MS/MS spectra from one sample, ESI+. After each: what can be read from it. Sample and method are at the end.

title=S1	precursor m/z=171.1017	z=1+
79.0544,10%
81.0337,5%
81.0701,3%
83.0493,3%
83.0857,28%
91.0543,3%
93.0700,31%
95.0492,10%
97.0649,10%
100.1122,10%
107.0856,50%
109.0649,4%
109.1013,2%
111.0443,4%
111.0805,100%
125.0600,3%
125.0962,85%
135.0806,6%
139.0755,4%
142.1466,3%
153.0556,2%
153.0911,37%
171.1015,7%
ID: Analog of 3-phenyllactic acid (O=C(O)C(O)Cc1ccccc1); mass difference +4.0313, +H4. Formula C9H14O3, [M+H]+. Likely change: four more hydrogens. The formula is firmer than the structure. Observed at 4.3 min.
Assigned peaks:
m/z 171.1015 C9H15O3+ (precursor)
m/z 153.0911 C9H13O2+
m/z 135.0806 C9H11O+
m/z 125.0962 C8H13O+
m/z 125.0600 C7H9O2+
m/z 111.0805 C7H11O+
m/z 109.1013 C8H13+
m/z 107.0856 C8H11+
m/z 93.0700 C7H9+
m/z 91.0543 C7H7+
m/z 83.0857 C6H11+
m/z 81.0701 C6H9+
m/z 79.0544 C6H7+

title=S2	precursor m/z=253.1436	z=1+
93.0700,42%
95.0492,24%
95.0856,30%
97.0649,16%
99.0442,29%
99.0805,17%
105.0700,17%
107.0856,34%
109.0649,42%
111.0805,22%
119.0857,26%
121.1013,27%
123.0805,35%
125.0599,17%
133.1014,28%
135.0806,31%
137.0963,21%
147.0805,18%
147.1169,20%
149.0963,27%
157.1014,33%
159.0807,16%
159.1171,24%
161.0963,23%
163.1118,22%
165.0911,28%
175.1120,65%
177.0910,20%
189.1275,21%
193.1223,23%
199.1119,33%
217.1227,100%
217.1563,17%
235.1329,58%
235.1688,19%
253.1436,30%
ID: Composition C14H21O4+; not identified further. Observed at 4.3 min.
Assigned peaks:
m/z 253.1436 C14H21O4+ (precursor)
m/z 235.1329 C14H19O3+
m/z 217.1227 C14H17O2+
m/z 199.1119 C14H15O+
m/z 193.1223 C12H17O2+
m/z 189.1275 C13H17O+
m/z 177.0910 C11H13O2+
m/z 175.1120 C12H15O+
m/z 165.0911 C10H13O2+
m/z 163.1118 C11H15O+
m/z 161.0963 C11H13O+
m/z 159.1171 C12H15+
m/z 159.0807 C11H11O+
m/z 157.1014 C12H13+
m/z 149.0963 C10H13O+
m/z 147.1169 C11H15+
m/z 147.0805 C10H11O+
m/z 137.0963 C9H13O+
m/z 135.0806 C9H11O+
m/z 125.0599 C7H9O2+
m/z 119.0857 C9H11+
m/z 111.0805 C7H11O+
m/z 109.0649 C7H9O+
m/z 107.0856 C8H11+
m/z 105.0700 C8H9+
m/z 99.0805 C6H11O+
m/z 99.0442 C5H7O2+
m/z 97.0649 C6H9O+
m/z 95.0856 C7H11+
m/z 95.0492 C6H7O+
m/z 93.0700 C7H9+

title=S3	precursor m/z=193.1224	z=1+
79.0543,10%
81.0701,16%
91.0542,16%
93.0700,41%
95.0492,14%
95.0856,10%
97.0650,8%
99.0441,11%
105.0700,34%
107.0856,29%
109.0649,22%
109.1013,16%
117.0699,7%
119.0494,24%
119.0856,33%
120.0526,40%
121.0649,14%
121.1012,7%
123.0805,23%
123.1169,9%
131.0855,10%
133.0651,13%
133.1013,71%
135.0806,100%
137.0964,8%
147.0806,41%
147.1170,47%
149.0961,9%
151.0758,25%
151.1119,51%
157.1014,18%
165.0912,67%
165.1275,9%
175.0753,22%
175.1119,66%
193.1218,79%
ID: Composition C12H17O2+; not identified further. Observed at 4.3 min.
Assigned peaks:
m/z 193.1218 C12H17O2+ (precursor)
m/z 175.1119 C12H15O+
m/z 165.1275 C11H17O+
m/z 165.0912 C10H13O2+
m/z 157.1014 C12H13+
m/z 151.1119 C10H15O+
m/z 151.0758 C9H11O2+
m/z 149.0961 C10H13O+
m/z 147.1170 C11H15+
m/z 147.0806 C10H11O+
m/z 137.0964 C9H13O+
m/z 135.0806 C9H11O+
m/z 133.0651 C9H9O+
m/z 131.0855 C10H11+
m/z 123.1169 C9H15+
m/z 121.0649 C8H9O+
m/z 119.0856 C9H11+
m/z 119.0494 C8H7O+
m/z 117.0699 C9H9+
m/z 109.1013 C8H13+
m/z 109.0649 C7H9O+
m/z 107.0856 C8H11+
m/z 105.0700 C8H9+
m/z 99.0441 C5H7O2+
m/z 97.0650 C6H9O+
m/z 95.0856 C7H11+
m/z 95.0492 C6H7O+
m/z 93.0700 C7H9+
m/z 91.0542 C7H7+
m/z 81.0701 C6H9+
m/z 79.0543 C6H7+

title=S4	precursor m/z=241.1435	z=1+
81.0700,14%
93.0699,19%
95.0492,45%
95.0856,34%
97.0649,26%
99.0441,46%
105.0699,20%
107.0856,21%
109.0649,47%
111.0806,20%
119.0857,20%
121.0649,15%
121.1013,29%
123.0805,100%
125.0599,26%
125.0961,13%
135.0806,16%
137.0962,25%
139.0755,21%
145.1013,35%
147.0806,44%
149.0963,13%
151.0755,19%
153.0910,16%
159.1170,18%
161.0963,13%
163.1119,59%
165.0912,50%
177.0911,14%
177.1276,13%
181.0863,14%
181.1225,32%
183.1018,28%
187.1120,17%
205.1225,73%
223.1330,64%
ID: Composition C13H21O4+; not identified further. Observed at 4.3 min.
Assigned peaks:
m/z 223.1330 C13H19O3+
m/z 205.1225 C13H17O2+
m/z 187.1120 C13H15O+
m/z 183.1018 C10H15O3+
m/z 181.1225 C11H17O2+
m/z 181.0863 C10H13O3+
m/z 177.1276 C12H17O+
m/z 177.0911 C11H13O2+
m/z 165.0912 C10H13O2+
m/z 163.1119 C11H15O+
m/z 161.0963 C11H13O+
m/z 159.1170 C12H15+
m/z 153.0910 C9H13O2+
m/z 151.0755 C9H11O2+
m/z 149.0963 C10H13O+
m/z 147.0806 C10H11O+
m/z 145.1013 C11H13+
m/z 139.0755 C8H11O2+
m/z 137.0962 C9H13O+
m/z 135.0806 C9H11O+
m/z 125.0961 C8H13O+
m/z 125.0599 C7H9O2+
m/z 121.0649 C8H9O+
m/z 119.0857 C9H11+
m/z 111.0806 C7H11O+
m/z 109.0649 C7H9O+
m/z 107.0856 C8H11+
m/z 105.0699 C8H9+
m/z 99.0441 C5H7O2+
m/z 97.0649 C6H9O+
m/z 95.0856 C7H11+
m/z 95.0492 C6H7O+
m/z 93.0699 C7H9+
m/z 81.0700 C6H9+

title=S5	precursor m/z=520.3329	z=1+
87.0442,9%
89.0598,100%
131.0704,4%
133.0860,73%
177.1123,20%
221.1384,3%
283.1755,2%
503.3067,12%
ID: Putatively undecaethylene glycol (C22H46O12, [M+NH4]+): OCCOCCOCCOCCOCCOCCOCCOCCOCCOCCOCCO. Observed at 4.3 min.
Assigned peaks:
m/z 503.3067 C22H47O12+
m/z 221.1384 C10H21O5+ (*CCOCCOCCOCCOCCO)
m/z 177.1123 C8H17O4+ (*CCOCCOCCOCCO)
m/z 131.0704 C6H11O3+
m/z 89.0598 C4H9O2+ (*CCOCCO)
m/z 87.0442 C4H7O2+

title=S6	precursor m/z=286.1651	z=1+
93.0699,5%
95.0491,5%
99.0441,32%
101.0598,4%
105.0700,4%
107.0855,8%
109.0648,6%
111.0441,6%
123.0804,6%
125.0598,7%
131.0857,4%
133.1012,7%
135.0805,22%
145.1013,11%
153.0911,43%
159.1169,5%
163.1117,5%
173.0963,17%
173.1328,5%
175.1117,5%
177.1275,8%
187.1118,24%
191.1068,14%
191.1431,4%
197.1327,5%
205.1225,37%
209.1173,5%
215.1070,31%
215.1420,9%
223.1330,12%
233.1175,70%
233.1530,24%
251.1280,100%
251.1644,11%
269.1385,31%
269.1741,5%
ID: Ion C14H24NO5+, likely [M+NH4]+ of C14H20O5; structure open. Observed at 4.3 min.
Assigned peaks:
m/z 269.1385 C14H21O5+
m/z 251.1280 C14H19O4+
m/z 233.1175 C14H17O3+
m/z 223.1330 C13H19O3+
m/z 215.1070 C14H15O2+
m/z 209.1173 C12H17O3+
m/z 205.1225 C13H17O2+
m/z 191.1431 C13H19O+
m/z 191.1068 C12H15O2+
m/z 187.1118 C13H15O+
m/z 177.1275 C12H17O+
m/z 175.1117 C12H15O+
m/z 173.1328 C13H17+
m/z 173.0963 C12H13O+
m/z 163.1117 C11H15O+
m/z 159.1169 C12H15+
m/z 153.0911 C9H13O2+
m/z 145.1013 C11H13+
m/z 135.0805 C9H11O+
m/z 131.0857 C10H11+
m/z 125.0598 C7H9O2+
m/z 111.0441 C6H7O2+
m/z 109.0648 C7H9O+
m/z 107.0855 C8H11+
m/z 105.0700 C8H9+
m/z 101.0598 C5H9O2+
m/z 99.0441 C5H7O2+
m/z 95.0491 C6H7O+
m/z 93.0699 C7H9+

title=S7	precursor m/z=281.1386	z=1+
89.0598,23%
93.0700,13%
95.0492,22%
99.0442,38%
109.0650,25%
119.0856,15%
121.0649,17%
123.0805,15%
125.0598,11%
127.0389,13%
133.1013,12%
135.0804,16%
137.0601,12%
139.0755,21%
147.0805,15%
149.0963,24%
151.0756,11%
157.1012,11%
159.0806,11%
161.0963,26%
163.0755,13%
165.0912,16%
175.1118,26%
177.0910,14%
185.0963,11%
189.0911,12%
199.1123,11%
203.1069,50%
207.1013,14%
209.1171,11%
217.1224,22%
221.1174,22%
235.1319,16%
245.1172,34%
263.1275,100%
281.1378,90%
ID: Ion C15H21O5+, likely [M+H]+ of C15H20O5; structure open. Observed at 4.4 min.
Assigned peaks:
m/z 281.1378 C15H21O5+ (precursor)
m/z 263.1275 C15H19O4+
m/z 245.1172 C15H17O3+
m/z 221.1174 C13H17O3+
m/z 217.1224 C14H17O2+
m/z 209.1171 C12H17O3+
m/z 207.1013 C12H15O3+
m/z 203.1069 C13H15O2+
m/z 199.1123 C14H15O+
m/z 189.0911 C12H13O2+
m/z 185.0963 C13H13O+
m/z 177.0910 C11H13O2+
m/z 175.1118 C12H15O+
m/z 165.0912 C10H13O2+
m/z 163.0755 C10H11O2+
m/z 161.0963 C11H13O+
m/z 159.0806 C11H11O+
m/z 157.1012 C12H13+
m/z 151.0756 C9H11O2+
m/z 149.0963 C10H13O+
m/z 147.0805 C10H11O+
m/z 139.0755 C8H11O2+
m/z 137.0601 C8H9O2+
m/z 135.0804 C9H11O+
m/z 127.0389 C6H7O3+
m/z 125.0598 C7H9O2+
m/z 121.0649 C8H9O+
m/z 119.0856 C9H11+
m/z 109.0650 C7H9O+
m/z 99.0442 C5H7O2+
m/z 95.0492 C6H7O+
m/z 93.0700 C7H9+
m/z 89.0598 C4H9O2+

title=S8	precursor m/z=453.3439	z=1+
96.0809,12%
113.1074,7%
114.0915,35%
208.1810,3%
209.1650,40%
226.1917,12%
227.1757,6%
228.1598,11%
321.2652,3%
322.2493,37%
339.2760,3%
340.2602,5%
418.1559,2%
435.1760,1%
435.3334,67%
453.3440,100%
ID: Composition C24H45N4O4+; not identified further. Observed at 4.4 min.
Assigned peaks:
m/z 453.3440 C24H45N4O4+ (precursor)
m/z 435.3334 C24H43N4O3+
m/z 340.2602 C18H34N3O3+
m/z 339.2760 C18H35N4O2+
m/z 322.2493 C18H32N3O2+
m/z 228.1598 C12H22NO3+
m/z 227.1757 C12H23N2O2+
m/z 226.1917 C12H24N3O+
m/z 209.1650 C12H21N2O+
m/z 208.1810 C12H22N3+
m/z 114.0915 C6H12NO+
m/z 113.1074 C6H13N2+
m/z 96.0809 C6H10N+

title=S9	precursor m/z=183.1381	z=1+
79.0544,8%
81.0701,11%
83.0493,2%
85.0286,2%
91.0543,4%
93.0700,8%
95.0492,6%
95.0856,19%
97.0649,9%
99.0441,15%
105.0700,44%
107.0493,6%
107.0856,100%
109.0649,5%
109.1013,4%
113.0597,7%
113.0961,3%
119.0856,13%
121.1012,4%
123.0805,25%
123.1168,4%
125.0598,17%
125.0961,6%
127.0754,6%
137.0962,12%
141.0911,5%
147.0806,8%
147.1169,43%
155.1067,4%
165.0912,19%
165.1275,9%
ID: Ion C11H19O2+, likely [M+H]+ of C11H18O2; structure open. Observed at 4.4 min.
Assigned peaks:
m/z 165.1275 C11H17O+
m/z 155.1067 C9H15O2+
m/z 147.1169 C11H15+
m/z 141.0911 C8H13O2+
m/z 137.0962 C9H13O+
m/z 127.0754 C7H11O2+
m/z 125.0961 C8H13O+
m/z 125.0598 C7H9O2+
m/z 123.1168 C9H15+
m/z 119.0856 C9H11+
m/z 113.0597 C6H9O2+
m/z 109.0649 C7H9O+
m/z 107.0856 C8H11+
m/z 105.0700 C8H9+
m/z 99.0441 C5H7O2+
m/z 97.0649 C6H9O+
m/z 95.0856 C7H11+
m/z 95.0492 C6H7O+
m/z 93.0700 C7H9+
m/z 91.0543 C7H7+
m/z 81.0701 C6H9+
m/z 79.0544 C6H7+

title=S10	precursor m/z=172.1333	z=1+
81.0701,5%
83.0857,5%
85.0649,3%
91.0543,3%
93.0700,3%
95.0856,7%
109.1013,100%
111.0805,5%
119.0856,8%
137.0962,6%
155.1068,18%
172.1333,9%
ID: Ion C9H18NO2+, likely [M+NH4]+ of C9H14O2; structure open. Observed at 4.4 min.
Assigned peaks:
m/z 172.1333 C9H18NO2+ (precursor)
m/z 155.1068 C9H15O2+
m/z 137.0962 C9H13O+
m/z 119.0856 C9H11+
m/z 111.0805 C7H11O+
m/z 109.1013 C8H13+
m/z 95.0856 C7H11+
m/z 83.0857 C6H11+
m/z 81.0701 C6H9+

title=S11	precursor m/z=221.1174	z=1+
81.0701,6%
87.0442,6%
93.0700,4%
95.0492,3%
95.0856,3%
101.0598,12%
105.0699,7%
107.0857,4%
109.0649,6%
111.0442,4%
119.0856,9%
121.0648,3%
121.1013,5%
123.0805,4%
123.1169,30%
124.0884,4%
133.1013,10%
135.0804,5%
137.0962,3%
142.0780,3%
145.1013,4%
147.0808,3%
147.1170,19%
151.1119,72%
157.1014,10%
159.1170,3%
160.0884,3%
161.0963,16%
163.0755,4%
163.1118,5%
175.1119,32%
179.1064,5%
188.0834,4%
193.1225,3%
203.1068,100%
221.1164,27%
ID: Composition C13H17O3+; not identified further. Observed at 4.4 min.
Assigned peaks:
m/z 221.1164 C13H17O3+ (precursor)
m/z 203.1068 C13H15O2+
m/z 179.1064 C11H15O2+
m/z 175.1119 C12H15O+
m/z 163.1118 C11H15O+
m/z 161.0963 C11H13O+
m/z 157.1014 C12H13+
m/z 151.1119 C10H15O+
m/z 147.1170 C11H15+
m/z 135.0804 C9H11O+
m/z 123.1169 C9H15+
m/z 119.0856 C9H11+
m/z 109.0649 C7H9O+
m/z 105.0699 C8H9+
m/z 101.0598 C5H9O2+
m/z 87.0442 C4H7O2+
m/z 81.0701 C6H9+

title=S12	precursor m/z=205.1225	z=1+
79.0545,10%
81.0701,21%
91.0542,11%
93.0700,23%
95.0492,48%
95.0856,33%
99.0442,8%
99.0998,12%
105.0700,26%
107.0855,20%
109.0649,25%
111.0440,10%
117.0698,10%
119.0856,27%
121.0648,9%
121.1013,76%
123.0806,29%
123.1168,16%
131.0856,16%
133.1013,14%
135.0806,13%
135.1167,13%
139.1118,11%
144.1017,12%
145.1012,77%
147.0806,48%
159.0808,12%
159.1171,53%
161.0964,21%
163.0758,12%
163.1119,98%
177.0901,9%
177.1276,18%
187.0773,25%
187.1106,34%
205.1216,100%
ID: Composition C13H17O2+; not identified further. Observed at 4.4 min.
Assigned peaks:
m/z 205.1216 C13H17O2+ (precursor)
m/z 177.1276 C12H17O+
m/z 163.1119 C11H15O+
m/z 163.0758 C10H11O2+
m/z 161.0964 C11H13O+
m/z 159.1171 C12H15+
m/z 159.0808 C11H11O+
m/z 147.0806 C10H11O+
m/z 145.1012 C11H13+
m/z 139.1118 C9H15O+
m/z 135.1167 C10H15+
m/z 135.0806 C9H11O+
m/z 131.0856 C10H11+
m/z 123.1168 C9H15+
m/z 121.0648 C8H9O+
m/z 119.0856 C9H11+
m/z 117.0698 C9H9+
m/z 111.0440 C6H7O2+
m/z 109.0649 C7H9O+
m/z 107.0855 C8H11+
m/z 105.0700 C8H9+
m/z 99.0442 C5H7O2+
m/z 95.0856 C7H11+
m/z 95.0492 C6H7O+
m/z 93.0700 C7H9+
m/z 91.0542 C7H7+
m/z 81.0701 C6H9+
m/z 79.0545 C6H7+

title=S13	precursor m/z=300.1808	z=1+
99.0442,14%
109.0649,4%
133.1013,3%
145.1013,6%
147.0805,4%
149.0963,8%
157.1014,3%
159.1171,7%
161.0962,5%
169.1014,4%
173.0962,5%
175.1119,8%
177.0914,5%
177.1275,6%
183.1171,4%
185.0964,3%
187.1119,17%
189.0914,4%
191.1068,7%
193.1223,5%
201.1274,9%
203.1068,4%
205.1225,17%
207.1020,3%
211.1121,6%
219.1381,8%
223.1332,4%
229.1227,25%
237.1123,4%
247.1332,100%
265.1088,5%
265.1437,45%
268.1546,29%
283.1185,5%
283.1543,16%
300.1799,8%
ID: Composition C15H26NO5+; not identified further. Observed at 4.4 min.
Assigned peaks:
m/z 300.1799 C15H26NO5+ (precursor)
m/z 283.1543 C15H23O5+
m/z 268.1546 C14H22NO4+
m/z 265.1437 C15H21O4+
m/z 247.1332 C15H19O3+
m/z 229.1227 C15H17O2+
m/z 219.1381 C14H19O2+
m/z 211.1121 C15H15O+
m/z 205.1225 C13H17O2+
m/z 201.1274 C14H17O+
m/z 193.1223 C12H17O2+
m/z 191.1068 C12H15O2+
m/z 187.1119 C13H15O+
m/z 183.1171 C14H15+
m/z 177.1275 C12H17O+
m/z 175.1119 C12H15O+
m/z 173.0962 C12H13O+
m/z 169.1014 C13H13+
m/z 161.0962 C11H13O+
m/z 159.1171 C12H15+
m/z 149.0963 C10H13O+
m/z 145.1013 C11H13+
m/z 109.0649 C7H9O+
m/z 99.0442 C5H7O2+

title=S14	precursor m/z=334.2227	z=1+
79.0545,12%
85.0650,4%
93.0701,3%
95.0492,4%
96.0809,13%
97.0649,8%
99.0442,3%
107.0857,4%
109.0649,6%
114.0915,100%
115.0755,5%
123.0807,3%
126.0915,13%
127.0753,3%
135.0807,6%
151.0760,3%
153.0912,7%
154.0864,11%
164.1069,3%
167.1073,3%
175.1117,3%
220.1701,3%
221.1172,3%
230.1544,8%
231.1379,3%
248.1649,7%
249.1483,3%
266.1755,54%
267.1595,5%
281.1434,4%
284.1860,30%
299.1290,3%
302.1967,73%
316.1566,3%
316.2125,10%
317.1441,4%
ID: Ion C16H32NO6+, likely [M+H]+ of C16H31NO6; structure open. Observed at 4.4 min.
Assigned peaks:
m/z 316.2125 C16H30NO5+
m/z 302.1967 C15H28NO5+
m/z 284.1860 C15H26NO4+
m/z 267.1595 C15H23O4+
m/z 266.1755 C15H24NO3+
m/z 248.1649 C15H22NO2+
m/z 230.1544 C15H20NO+
m/z 154.0864 C8H12NO2+
m/z 153.0912 C9H13O2+
m/z 135.0807 C9H11O+
m/z 126.0915 C7H12NO+
m/z 115.0755 C6H11O2+
m/z 114.0915 C6H12NO+
m/z 109.0649 C7H9O+
m/z 107.0857 C8H11+
m/z 97.0649 C6H9O+
m/z 96.0809 C6H10N+
m/z 95.0492 C6H7O+
m/z 79.0545 C6H7+

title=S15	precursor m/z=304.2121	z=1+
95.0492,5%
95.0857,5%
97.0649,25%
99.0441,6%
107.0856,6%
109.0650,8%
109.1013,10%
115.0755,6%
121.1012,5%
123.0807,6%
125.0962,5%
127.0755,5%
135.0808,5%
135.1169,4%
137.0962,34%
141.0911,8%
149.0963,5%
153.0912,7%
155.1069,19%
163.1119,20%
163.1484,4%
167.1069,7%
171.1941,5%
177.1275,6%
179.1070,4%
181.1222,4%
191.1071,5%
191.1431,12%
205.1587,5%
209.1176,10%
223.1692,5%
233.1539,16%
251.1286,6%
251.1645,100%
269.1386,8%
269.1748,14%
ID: Ion C15H30NO5+, likely [M+NH4]+ of C15H26O5; structure open. Observed at 4.4 min.
Assigned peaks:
m/z 269.1748 C15H25O4+
m/z 251.1645 C15H23O3+
m/z 233.1539 C15H21O2+
m/z 223.1692 C14H23O2+
m/z 209.1176 C12H17O3+
m/z 205.1587 C14H21O+
m/z 191.1431 C13H19O+
m/z 191.1071 C12H15O2+
m/z 177.1275 C12H17O+
m/z 167.1069 C10H15O2+
m/z 163.1119 C11H15O+
m/z 155.1069 C9H15O2+
m/z 153.0912 C9H13O2+
m/z 149.0963 C10H13O+
m/z 141.0911 C8H13O2+
m/z 137.0962 C9H13O+
m/z 135.1169 C10H15+
m/z 135.0808 C9H11O+
m/z 127.0755 C7H11O2+
m/z 125.0962 C8H13O+
m/z 115.0755 C6H11O2+
m/z 109.1013 C8H13+
m/z 109.0650 C7H9O+
m/z 107.0856 C8H11+
m/z 99.0441 C5H7O2+
m/z 97.0649 C6H9O+
m/z 95.0857 C7H11+
m/z 95.0492 C6H7O+

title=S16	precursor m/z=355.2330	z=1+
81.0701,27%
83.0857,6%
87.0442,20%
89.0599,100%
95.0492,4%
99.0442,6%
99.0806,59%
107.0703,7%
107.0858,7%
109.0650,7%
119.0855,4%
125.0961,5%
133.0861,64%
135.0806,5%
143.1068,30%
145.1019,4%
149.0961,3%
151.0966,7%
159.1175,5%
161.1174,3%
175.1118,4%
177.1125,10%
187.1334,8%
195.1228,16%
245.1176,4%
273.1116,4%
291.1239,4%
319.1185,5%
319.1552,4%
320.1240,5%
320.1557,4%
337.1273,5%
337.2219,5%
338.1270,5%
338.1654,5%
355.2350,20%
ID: Ion C16H35O8+, likely [M+H]+ of C16H34O8; structure open. Observed at 4.5 min.
Assigned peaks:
m/z 355.2350 C16H35O8+ (precursor)
m/z 337.2219 C16H33O7+
m/z 195.1228 C8H19O5+
m/z 187.1334 C10H19O3+
m/z 177.1125 C8H17O4+
m/z 159.1175 C12H15+
m/z 151.0966 C6H15O4+
m/z 143.1068 C8H15O2+
m/z 135.0806 C9H11O+
m/z 125.0961 C8H13O+
m/z 109.0650 C7H9O+
m/z 107.0858 C8H11+
m/z 107.0703 C4H11O3+
m/z 99.0806 C6H11O+
m/z 99.0442 C5H7O2+
m/z 89.0599 C4H9O2+
m/z 87.0442 C4H7O2+
m/z 83.0857 C6H11+
m/z 81.0701 C6H9+

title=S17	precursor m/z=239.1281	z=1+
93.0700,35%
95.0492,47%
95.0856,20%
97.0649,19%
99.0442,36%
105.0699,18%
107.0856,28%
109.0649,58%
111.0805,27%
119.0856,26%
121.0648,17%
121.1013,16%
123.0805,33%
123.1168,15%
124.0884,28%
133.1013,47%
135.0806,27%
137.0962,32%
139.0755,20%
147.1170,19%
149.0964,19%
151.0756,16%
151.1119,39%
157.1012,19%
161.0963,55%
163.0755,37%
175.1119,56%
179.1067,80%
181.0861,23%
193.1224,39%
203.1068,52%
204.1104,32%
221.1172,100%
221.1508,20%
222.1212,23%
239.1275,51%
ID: Composition C13H19O4+; not identified further. Observed at 4.5 min.
Assigned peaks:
m/z 239.1275 C13H19O4+ (precursor)
m/z 221.1172 C13H17O3+
m/z 203.1068 C13H15O2+
m/z 193.1224 C12H17O2+
m/z 181.0861 C10H13O3+
m/z 179.1067 C11H15O2+
m/z 175.1119 C12H15O+
m/z 163.0755 C10H11O2+
m/z 161.0963 C11H13O+
m/z 157.1012 C12H13+
m/z 151.1119 C10H15O+
m/z 151.0756 C9H11O2+
m/z 149.0964 C10H13O+
m/z 147.1170 C11H15+
m/z 139.0755 C8H11O2+
m/z 137.0962 C9H13O+
m/z 135.0806 C9H11O+
m/z 123.1168 C9H15+
m/z 121.0648 C8H9O+
m/z 119.0856 C9H11+
m/z 111.0805 C7H11O+
m/z 109.0649 C7H9O+
m/z 107.0856 C8H11+
m/z 105.0699 C8H9+
m/z 99.0442 C5H7O2+
m/z 97.0649 C6H9O+
m/z 95.0856 C7H11+
m/z 95.0492 C6H7O+
m/z 93.0700 C7H9+

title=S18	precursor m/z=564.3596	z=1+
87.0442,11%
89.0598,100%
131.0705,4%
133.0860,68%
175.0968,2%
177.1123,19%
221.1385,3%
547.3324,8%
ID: [M+NH4]+ of dodecaethylene glycol (C24H50O13); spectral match. OCCOCCOCCOCCOCCOCCOCCOCCOCCOCCOCCOCCO. Observed at 4.5 min.
Assigned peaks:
m/z 547.3324 C24H51O13+
m/z 221.1385 C10H21O5+ (*CCOCCOCCOCCOCCO)
m/z 177.1123 C8H17O4+ (*CCOCCOCCOCCO)
m/z 175.0968 C8H15O4+
m/z 131.0705 C6H11O3+
m/z 89.0598 C4H9O2+ (*CCOCCO)
m/z 87.0442 C4H7O2+

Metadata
Source given for the study: environmental samples
Acquired on: Q Exactive
Study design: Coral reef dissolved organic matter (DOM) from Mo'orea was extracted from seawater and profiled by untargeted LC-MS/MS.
Method: Q Exactive LC-MS/MS, PPL extract
Material: seawater DOM (PPL extract)
Setting: coral reef, Mo'orea
Project: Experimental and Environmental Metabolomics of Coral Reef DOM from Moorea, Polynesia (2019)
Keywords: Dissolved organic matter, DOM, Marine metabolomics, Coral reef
